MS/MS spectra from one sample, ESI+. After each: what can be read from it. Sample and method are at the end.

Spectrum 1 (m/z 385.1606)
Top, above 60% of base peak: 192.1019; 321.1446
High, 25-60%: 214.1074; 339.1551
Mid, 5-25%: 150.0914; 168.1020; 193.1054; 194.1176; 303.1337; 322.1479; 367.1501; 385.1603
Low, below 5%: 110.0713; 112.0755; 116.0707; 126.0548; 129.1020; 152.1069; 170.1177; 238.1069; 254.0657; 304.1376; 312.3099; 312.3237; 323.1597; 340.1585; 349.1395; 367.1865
Likely formula C17H24N2O8 ([M+H]+, ion C17H25N2O8+). Class: Carboxylic acids and derivatives. RT = 1.4 min.
Peak assignments: m/z 150.0914 C9H12NO+ | m/z 168.1020 C9H14NO2+ | m/z 192.1019 C11H14NO2+ | m/z 194.1176 C11H16NO2+ | m/z 214.1074 C10H16NO4+ | m/z 238.1069 C12H16NO4+ | m/z 303.1337 C16H19N2O4+ | m/z 321.1446 C16H21N2O5+ | m/z 339.1551 C16H23N2O6+ | m/z 367.1501 C17H23N2O7+ | m/z 385.1603 C17H25N2O8+ (precursor)

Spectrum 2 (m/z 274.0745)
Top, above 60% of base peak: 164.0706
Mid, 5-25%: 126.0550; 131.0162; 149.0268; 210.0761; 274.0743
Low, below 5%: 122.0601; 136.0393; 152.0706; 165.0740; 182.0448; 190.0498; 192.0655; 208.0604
Likely formula C11H15NO5S ([M+H]+, ion C11H16NO5S+). Class: Carboxylic acids and derivatives. RT = 1.4 min.
Peak assignments: m/z 126.0550 C6H8NO2+ | m/z 131.0162 C5H7O2S+ | m/z 149.0268 C5H9O3S+ | m/z 164.0706 C9H10NO2+ | m/z 210.0761 C10H12NO4+ | m/z 274.0743 C11H16NO5S+ (precursor)

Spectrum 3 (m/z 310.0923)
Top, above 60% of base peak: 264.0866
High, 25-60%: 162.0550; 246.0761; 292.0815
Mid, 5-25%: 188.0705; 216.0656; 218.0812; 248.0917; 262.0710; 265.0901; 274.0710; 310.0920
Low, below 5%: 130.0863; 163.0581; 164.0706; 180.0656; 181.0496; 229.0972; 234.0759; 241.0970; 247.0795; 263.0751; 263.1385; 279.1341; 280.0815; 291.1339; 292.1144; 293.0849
Likely formula C14H15NO7 ([M+H]+, ion C14H16NO7+). Class: Carboxylic acids and derivatives. RT = 1.7 min.
Peak assignments: m/z 162.0550 C9H8NO2+ | m/z 188.0705 C11H10NO2+ | m/z 216.0656 C12H10NO3+ | m/z 218.0812 C12H12NO3+ | m/z 246.0761 C13H12NO4+ | m/z 248.0917 C13H14NO4+ | m/z 262.0710 C13H12NO5+ | m/z 264.0866 C13H14NO5+ | m/z 274.0710 C14H12NO5+ | m/z 280.0815 C13H14NO6+ | m/z 292.0815 C14H14NO6+ | m/z 310.0920 C14H16NO7+ (precursor)

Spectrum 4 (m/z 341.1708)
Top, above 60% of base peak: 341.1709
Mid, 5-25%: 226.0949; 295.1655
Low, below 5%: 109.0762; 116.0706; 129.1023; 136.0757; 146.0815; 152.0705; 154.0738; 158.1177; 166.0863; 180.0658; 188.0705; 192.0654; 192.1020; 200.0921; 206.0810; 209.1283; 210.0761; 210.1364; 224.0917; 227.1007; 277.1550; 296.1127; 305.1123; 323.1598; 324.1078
Tentative composition C16H25N2O6+. RT = 1.8 min.
Peak assignments: m/z 109.0762 C6H9N2+ | m/z 116.0706 C5H10NO2+ | m/z 129.1023 C6H13N2O+ | m/z 136.0757 C8H10NO+ | m/z 146.0815 C6H12NO3+ | m/z 152.0705 C8H10NO2+ | m/z 154.0738 C7H10N2O2+• | m/z 158.1177 C8H16NO2+ | m/z 166.0863 C9H12NO2+ | m/z 180.0658 C9H10NO3+ | m/z 192.0654 C10H10NO3+ | m/z 192.1020 C11H14NO2+ | m/z 200.0921 C9H14NO4+ | m/z 206.0810 C11H12NO3+ | m/z 209.1283 C11H17N2O2+ | m/z 210.0761 C10H12NO4+ | m/z 210.1364 C11H18N2O2+• | m/z 224.0917 C11H14NO4+ | m/z 226.0949 C10H14N2O4+• | m/z 277.1550 C15H21N2O3+ | m/z 295.1655 C15H23N2O4+ | m/z 296.1127 C14H18NO6+ | m/z 323.1598 C16H23N2O5+ | m/z 341.1709 C16H25N2O6+ (precursor)

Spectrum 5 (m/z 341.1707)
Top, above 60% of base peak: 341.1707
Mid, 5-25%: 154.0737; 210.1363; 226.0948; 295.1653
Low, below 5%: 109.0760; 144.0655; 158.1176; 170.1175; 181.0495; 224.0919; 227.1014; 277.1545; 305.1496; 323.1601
Likely formula C16H24N2O6 ([M+H]+, ion C16H25N2O6+). Class: Carboxylic acids and derivatives. RT = 1.9 min.
Peak assignments: m/z 109.0760 C6H9N2+ | m/z 144.0655 C6H10NO3+ | m/z 154.0737 C7H10N2O2+• | m/z 158.1176 C8H16NO2+ | m/z 170.1175 C9H16NO2+ | m/z 181.0495 C9H9O4+ | m/z 210.1363 C11H18N2O2+• | m/z 224.0919 C11H14NO4+ | m/z 226.0948 C10H14N2O4+• | m/z 227.1014 C10H15N2O4+ | m/z 277.1545 C15H21N2O3+ | m/z 295.1653 C15H23N2O4+ | m/z 305.1496 C16H21N2O4+ | m/z 323.1601 C16H23N2O5+ | m/z 341.1707 C16H25N2O6+ (precursor)

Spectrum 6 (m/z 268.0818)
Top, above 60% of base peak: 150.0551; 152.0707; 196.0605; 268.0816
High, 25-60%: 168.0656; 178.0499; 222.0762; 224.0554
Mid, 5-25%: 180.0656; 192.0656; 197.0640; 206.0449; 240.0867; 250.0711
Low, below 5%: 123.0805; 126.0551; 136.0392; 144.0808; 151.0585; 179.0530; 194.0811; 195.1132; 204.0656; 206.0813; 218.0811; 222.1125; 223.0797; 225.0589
Likely formula C12H13NO6 ([M+H]+, ion C12H14NO6+). RT = 1.9 min.
Peak assignments: m/z 126.0551 C6H8NO2+ | m/z 150.0551 C8H8NO2+ | m/z 152.0707 C8H10NO2+ | m/z 168.0656 C8H10NO3+ | m/z 178.0499 C9H8NO3+ | m/z 180.0656 C9H10NO3+ | m/z 192.0656 C10H10NO3+ | m/z 196.0605 C9H10NO4+ | m/z 206.0449 C10H8NO4+ | m/z 206.0813 C11H12NO3+ | m/z 222.0762 C11H12NO4+ | m/z 224.0554 C10H10NO5+ | m/z 240.0867 C11H14NO5+ | m/z 250.0711 C12H12NO5+ | m/z 268.0816 C12H14NO6+ (precursor)

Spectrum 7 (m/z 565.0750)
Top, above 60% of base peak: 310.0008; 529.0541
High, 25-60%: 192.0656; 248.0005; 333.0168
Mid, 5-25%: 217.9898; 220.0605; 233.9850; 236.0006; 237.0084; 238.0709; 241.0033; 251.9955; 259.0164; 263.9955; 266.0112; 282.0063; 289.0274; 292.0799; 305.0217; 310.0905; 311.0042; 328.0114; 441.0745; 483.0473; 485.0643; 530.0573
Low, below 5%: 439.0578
Unknown. RT = 2.0 min

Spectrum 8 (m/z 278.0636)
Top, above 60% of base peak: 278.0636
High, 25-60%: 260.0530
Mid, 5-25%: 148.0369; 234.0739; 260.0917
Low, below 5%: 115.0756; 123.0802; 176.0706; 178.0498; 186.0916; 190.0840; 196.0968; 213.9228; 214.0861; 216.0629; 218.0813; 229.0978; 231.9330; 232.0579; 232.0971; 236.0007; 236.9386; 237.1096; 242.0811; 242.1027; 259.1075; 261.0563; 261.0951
Likely formula C11H13NO6 ([M+Na]+, ion C11H13NNaO6+). Class: Carboxylic acids and derivatives. RT = 2.0 min.
Peak assignments: m/z 148.0369 C6H7NNaO2+ | m/z 234.0739 C10H13NNaO4+ | m/z 260.0530 C11H11NNaO5+ | m/z 278.0636 C11H13NNaO6+ (precursor)

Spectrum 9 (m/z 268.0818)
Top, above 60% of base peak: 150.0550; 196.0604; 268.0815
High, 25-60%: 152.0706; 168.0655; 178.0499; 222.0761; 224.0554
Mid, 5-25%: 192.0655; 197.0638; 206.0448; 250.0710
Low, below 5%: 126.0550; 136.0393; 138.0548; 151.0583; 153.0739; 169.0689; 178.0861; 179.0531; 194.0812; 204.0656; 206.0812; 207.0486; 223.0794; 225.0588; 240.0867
Likely formula C12H13NO6 ([M+H]+, ion C12H14NO6+). RT = 2.1 min.
Peak assignments: m/z 150.0550 C8H8NO2+ | m/z 152.0706 C8H10NO2+ | m/z 168.0655 C8H10NO3+ | m/z 178.0499 C9H8NO3+ | m/z 192.0655 C10H10NO3+ | m/z 196.0604 C9H10NO4+ | m/z 206.0448 C10H8NO4+ | m/z 222.0761 C11H12NO4+ | m/z 224.0554 C10H10NO5+ | m/z 250.0710 C12H12NO5+ | m/z 268.0815 C12H14NO6+ (precursor)

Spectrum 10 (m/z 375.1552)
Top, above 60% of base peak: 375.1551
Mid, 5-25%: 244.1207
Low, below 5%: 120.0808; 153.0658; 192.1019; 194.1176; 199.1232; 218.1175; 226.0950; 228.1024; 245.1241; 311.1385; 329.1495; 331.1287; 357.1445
Best formula C19H22N2O6 as [M+H]+; not identified further. RT = 2.4 min.
Peak assignments: m/z 192.1019 C11H14NO2+ | m/z 194.1176 C11H16NO2+ | m/z 244.1207 C14H16N2O2+• | m/z 329.1495 C18H21N2O4+ | m/z 357.1445 C19H21N2O5+ | m/z 375.1551 C19H23N2O6+ (precursor)

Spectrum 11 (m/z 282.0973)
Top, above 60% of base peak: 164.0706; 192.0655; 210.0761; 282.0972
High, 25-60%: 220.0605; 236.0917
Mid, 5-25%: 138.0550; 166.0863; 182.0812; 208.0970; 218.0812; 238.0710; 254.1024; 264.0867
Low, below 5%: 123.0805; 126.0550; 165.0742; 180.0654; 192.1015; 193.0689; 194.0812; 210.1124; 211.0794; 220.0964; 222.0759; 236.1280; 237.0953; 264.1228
Likely formula C13H15NO6 ([M+H]+, ion C13H16NO6+). RT = 2.5 min.
Peak assignments: m/z 138.0550 C7H8NO2+ | m/z 164.0706 C9H10NO2+ | m/z 166.0863 C9H12NO2+ | m/z 182.0812 C9H12NO3+ | m/z 192.0655 C10H10NO3+ | m/z 208.0970 C11H14NO3+ | m/z 210.0761 C10H12NO4+ | m/z 210.1124 C11H16NO3+ | m/z 218.0812 C12H12NO3+ | m/z 220.0605 C11H10NO4+ | m/z 220.0964 C12H14NO3+ | m/z 236.0917 C12H14NO4+ | m/z 238.0710 C11H12NO5+ | m/z 254.1024 C12H16NO5+ | m/z 264.0867 C13H14NO5+ | m/z 282.0972 C13H16NO6+ (precursor)

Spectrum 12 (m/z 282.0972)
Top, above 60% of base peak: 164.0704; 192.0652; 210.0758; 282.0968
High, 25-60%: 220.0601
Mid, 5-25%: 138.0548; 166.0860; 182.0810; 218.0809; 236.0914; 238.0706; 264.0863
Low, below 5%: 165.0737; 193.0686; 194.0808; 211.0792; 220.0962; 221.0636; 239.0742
Ion formula C13H16NO6+; adduct and structure open. RT = 2.7 min.
Peak assignments: m/z 138.0548 C7H8NO2+ | m/z 164.0704 C9H10NO2+ | m/z 166.0860 C9H12NO2+ | m/z 182.0810 C9H12NO3+ | m/z 192.0652 C10H10NO3+ | m/z 210.0758 C10H12NO4+ | m/z 218.0809 C12H12NO3+ | m/z 220.0601 C11H10NO4+ | m/z 236.0914 C12H14NO4+ | m/z 238.0706 C11H12NO5+ | m/z 264.0863 C13H14NO5+ | m/z 282.0968 C13H16NO6+ (precursor)

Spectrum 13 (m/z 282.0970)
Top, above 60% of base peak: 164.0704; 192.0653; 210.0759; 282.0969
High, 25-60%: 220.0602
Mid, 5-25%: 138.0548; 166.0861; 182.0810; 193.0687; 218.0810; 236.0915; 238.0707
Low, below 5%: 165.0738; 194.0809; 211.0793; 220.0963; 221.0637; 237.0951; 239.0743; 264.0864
Ion formula C13H16NO6+; adduct and structure open. RT = 2.8 min.
Peak assignments: m/z 138.0548 C7H8NO2+ | m/z 164.0704 C9H10NO2+ | m/z 166.0861 C9H12NO2+ | m/z 182.0810 C9H12NO3+ | m/z 192.0653 C10H10NO3+ | m/z 210.0759 C10H12NO4+ | m/z 218.0810 C12H12NO3+ | m/z 220.0602 C11H10NO4+ | m/z 236.0915 C12H14NO4+ | m/z 238.0707 C11H12NO5+ | m/z 264.0864 C13H14NO5+ | m/z 282.0969 C13H16NO6+ (precursor)

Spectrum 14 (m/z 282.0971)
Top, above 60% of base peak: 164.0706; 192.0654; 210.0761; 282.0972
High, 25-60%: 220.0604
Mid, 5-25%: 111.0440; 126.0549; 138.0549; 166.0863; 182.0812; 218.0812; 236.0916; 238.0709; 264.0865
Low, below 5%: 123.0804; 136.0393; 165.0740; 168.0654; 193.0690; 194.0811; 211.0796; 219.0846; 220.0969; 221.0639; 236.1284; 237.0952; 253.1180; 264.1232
Likely formula C13H15NO6 ([M+H]+, ion C13H16NO6+). RT = 2.9 min.
Peak assignments: m/z 111.0440 C6H7O2+ | m/z 126.0549 C6H8NO2+ | m/z 138.0549 C7H8NO2+ | m/z 164.0706 C9H10NO2+ | m/z 166.0863 C9H12NO2+ | m/z 182.0812 C9H12NO3+ | m/z 192.0654 C10H10NO3+ | m/z 210.0761 C10H12NO4+ | m/z 218.0812 C12H12NO3+ | m/z 220.0604 C11H10NO4+ | m/z 236.0916 C12H14NO4+ | m/z 238.0709 C11H12NO5+ | m/z 264.0865 C13H14NO5+ | m/z 282.0972 C13H16NO6+ (precursor)

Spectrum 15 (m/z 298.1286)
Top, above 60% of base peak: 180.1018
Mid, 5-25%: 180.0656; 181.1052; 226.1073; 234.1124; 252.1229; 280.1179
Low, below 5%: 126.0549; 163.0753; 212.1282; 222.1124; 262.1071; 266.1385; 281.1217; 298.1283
Likely formula C14H19NO6 ([M+H]+, ion C14H20NO6+). RT = 3.2 min.
Peak assignments: m/z 180.0656 C9H10NO3+ | m/z 180.1018 C10H14NO2+ | m/z 226.1073 C11H16NO4+ | m/z 234.1124 C13H16NO3+ | m/z 252.1229 C13H18NO4+ | m/z 280.1179 C14H18NO5+ | m/z 298.1283 C14H20NO6+ (precursor)

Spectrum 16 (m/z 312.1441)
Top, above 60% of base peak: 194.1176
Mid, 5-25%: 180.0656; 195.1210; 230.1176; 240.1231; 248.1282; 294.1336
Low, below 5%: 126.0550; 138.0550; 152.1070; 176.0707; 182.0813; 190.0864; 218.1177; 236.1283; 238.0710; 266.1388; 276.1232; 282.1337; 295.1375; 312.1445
Likely formula C15H21NO6 ([M+H]+, ion C15H22NO6+). Class: Carboxylic acids and derivatives. RT = 3.6 min.
Peak assignments: m/z 180.0656 C9H10NO3+ | m/z 194.1176 C11H16NO2+ | m/z 218.1177 C13H16NO2+ | m/z 230.1176 C14H16NO2+ | m/z 240.1231 C12H18NO4+ | m/z 248.1282 C14H18NO3+ | m/z 266.1388 C14H20NO4+ | m/z 294.1336 C15H20NO5+ | m/z 312.1445 C15H22NO6+ (precursor)

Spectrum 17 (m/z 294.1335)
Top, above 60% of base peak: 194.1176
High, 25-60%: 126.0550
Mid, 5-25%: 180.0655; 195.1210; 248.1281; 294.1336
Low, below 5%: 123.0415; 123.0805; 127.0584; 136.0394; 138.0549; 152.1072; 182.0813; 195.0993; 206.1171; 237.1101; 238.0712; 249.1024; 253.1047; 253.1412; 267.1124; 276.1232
Ion formula C15H20NO5+; adduct and structure open. RT = 3.7 min.
Peak assignments: m/z 126.0550 C6H8NO2+ | m/z 180.0655 C9H10NO3+ | m/z 194.1176 C11H16NO2+ | m/z 248.1281 C14H18NO3+ | m/z 294.1336 C15H20NO5+ (precursor)

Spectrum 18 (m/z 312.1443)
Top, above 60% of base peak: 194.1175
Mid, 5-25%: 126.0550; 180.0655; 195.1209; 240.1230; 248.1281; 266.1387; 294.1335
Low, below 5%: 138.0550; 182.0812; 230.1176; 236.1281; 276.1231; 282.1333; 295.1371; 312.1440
Likely formula C15H21NO6 ([M+H]+, ion C15H22NO6+). Class: Carboxylic acids and derivatives. RT = 3.7 min.
Peak assignments: m/z 126.0550 C6H8NO2+ | m/z 180.0655 C9H10NO3+ | m/z 194.1175 C11H16NO2+ | m/z 240.1230 C12H18NO4+ | m/z 248.1281 C14H18NO3+ | m/z 266.1387 C14H20NO4+ | m/z 294.1335 C15H20NO5+ | m/z 312.1440 C15H22NO6+ (precursor)

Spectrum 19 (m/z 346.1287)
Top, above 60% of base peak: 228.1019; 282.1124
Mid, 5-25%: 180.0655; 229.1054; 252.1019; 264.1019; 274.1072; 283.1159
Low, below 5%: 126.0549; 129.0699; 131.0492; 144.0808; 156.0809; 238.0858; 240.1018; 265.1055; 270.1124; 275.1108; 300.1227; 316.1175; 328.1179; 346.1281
Likely formula C18H19NO6 ([M+H]+, ion C18H20NO6+). RT = 3.8 min.
Peak assignments: m/z 180.0655 C9H10NO3+ | m/z 228.1019 C14H14NO2+ | m/z 240.1018 C15H14NO2+ | m/z 252.1019 C16H14NO2+ | m/z 264.1019 C17H14NO2+ | m/z 274.1072 C15H16NO4+ | m/z 282.1124 C17H16NO3+ | m/z 328.1179 C18H18NO5+ | m/z 346.1281 C18H20NO6+ (precursor)

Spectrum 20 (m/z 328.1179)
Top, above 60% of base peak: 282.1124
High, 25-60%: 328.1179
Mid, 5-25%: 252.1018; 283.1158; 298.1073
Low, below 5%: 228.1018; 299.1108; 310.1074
Tentative composition C18H18NO5+. RT = 3.9 min.
Peak assignments: m/z 252.1018 C16H14NO2+ | m/z 282.1124 C17H16NO3+ | m/z 298.1073 C17H16NO4+ | m/z 328.1179 C18H18NO5+ (precursor)

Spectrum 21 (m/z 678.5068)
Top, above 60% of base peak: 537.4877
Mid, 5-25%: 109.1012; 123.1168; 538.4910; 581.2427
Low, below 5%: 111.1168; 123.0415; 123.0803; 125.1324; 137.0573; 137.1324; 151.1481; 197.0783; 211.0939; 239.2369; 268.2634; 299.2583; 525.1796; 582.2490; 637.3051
Level 3: PE 31:0 | C36H72NO8P | [M+H]+. RT = 8.4 min.
Peak assignments: m/z 109.1012 C8H13+ | m/z 123.1168 C9H15+ | m/z 537.4877 C34H65O4+

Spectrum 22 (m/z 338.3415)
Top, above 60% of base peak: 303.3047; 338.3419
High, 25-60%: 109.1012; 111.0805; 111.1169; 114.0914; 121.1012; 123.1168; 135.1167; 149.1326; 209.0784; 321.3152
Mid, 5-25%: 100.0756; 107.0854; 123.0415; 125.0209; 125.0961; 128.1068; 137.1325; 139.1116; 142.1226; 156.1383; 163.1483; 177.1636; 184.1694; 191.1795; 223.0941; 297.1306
C22H43NO, [M+H]+: FA 22:1 amide or an isomer (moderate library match). The chain is known only by its carbons and double bonds. (fatty acid amide). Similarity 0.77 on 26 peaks. RT = 8.4 min.
Peak assignments: m/z 100.0756 C5H10NO+ | m/z 107.0854 C8H11+ | m/z 109.1012 C8H13+ | m/z 111.1169 C8H15+ | m/z 114.0914 C6H12NO+ | m/z 121.1012 C9H13+ | m/z 123.1168 C9H15+ | m/z 125.0961 C8H13O+ | m/z 128.1068 C7H14NO+ | m/z 135.1167 C10H15+ | m/z 137.1325 C10H17+ | m/z 139.1116 C9H15O+ | m/z 142.1226 C8H16NO+ | m/z 149.1326 C11H17+ | m/z 156.1383 C9H18NO+ | m/z 163.1483 C12H19+ | m/z 177.1636 C13H21+ | m/z 184.1694 C11H22NO+ | m/z 303.3047 C22H39+ | m/z 321.3152 C22H41O+ | m/z 338.3419 C22H44NO+ (precursor)

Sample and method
Source: Streptomyces sp.
Instrument: Q Exactive
Medium: ISP-2 agar
Time: 14 days
Extract: methanol
Material: culture extract
Method: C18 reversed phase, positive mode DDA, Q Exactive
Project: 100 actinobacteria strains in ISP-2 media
